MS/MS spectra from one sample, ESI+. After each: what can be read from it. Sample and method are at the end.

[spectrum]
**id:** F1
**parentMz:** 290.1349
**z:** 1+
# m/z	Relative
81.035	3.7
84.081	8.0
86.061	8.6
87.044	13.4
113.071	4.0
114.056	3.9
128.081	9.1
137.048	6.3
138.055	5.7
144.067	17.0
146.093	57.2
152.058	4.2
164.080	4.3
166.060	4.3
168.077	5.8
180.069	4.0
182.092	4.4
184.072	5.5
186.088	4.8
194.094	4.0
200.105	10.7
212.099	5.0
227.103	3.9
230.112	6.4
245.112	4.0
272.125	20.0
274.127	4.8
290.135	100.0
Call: Ion formula probably C11H20N3O6+. Elutes at 18 s.

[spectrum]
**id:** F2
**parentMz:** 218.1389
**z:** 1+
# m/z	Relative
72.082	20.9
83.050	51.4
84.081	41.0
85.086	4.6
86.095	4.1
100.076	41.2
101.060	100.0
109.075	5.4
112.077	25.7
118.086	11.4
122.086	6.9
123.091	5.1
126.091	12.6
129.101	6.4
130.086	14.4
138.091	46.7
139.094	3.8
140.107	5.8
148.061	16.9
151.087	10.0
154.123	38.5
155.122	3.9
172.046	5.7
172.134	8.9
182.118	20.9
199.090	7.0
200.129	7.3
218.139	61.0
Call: The ion is C10H20NO4+. Elutes at 21 s.

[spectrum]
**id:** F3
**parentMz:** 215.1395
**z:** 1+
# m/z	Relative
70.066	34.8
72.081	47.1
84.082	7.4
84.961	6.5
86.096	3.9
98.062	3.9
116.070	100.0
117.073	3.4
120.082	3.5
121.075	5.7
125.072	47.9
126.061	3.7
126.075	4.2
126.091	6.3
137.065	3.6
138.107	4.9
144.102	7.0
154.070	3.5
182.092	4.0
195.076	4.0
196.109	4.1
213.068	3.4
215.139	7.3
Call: Ion C10H19N2O3+, likely [M+H]+ of C10H18N2O3; structure open. Likely class: Carboxylic acids and derivatives. Elutes at 24 s.

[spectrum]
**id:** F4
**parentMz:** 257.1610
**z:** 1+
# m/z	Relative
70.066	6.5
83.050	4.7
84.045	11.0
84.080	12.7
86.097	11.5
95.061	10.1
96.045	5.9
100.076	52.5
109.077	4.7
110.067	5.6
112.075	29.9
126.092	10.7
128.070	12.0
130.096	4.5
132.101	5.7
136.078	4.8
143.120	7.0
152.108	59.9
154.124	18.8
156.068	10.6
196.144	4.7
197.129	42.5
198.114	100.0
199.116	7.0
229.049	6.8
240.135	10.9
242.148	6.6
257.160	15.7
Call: Ion C11H21N4O3+, likely [M+H]+ of C11H20N4O3; structure open. Elutes at 33 s.

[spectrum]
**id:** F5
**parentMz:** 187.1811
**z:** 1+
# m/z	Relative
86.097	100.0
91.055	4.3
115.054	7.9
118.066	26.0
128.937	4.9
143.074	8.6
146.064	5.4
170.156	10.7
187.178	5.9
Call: Assigned ions: 91.055 C7H7+, 86.097 C5H12N+. Ion C10H23N2O+, likely [M+H]+ of C10H22N2O; structure open. Elutes at 56 s.

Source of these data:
Organism or sample type: Homo sapiens
Instrument: maXis
Study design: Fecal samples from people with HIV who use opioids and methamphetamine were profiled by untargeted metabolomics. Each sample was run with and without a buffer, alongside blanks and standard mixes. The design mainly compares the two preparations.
Preparation in this study: Feces extracted in 50% MeOH with sulfamethazine, diluted 10x, C18 reversed-phase UHPLC on a Bruker maXis Impact QTOF.
Extract: 50% methanol
Treatment: no buffer
Material: feces
Method: C18 RP-UHPLC, Bruker maXis Impact
Clinical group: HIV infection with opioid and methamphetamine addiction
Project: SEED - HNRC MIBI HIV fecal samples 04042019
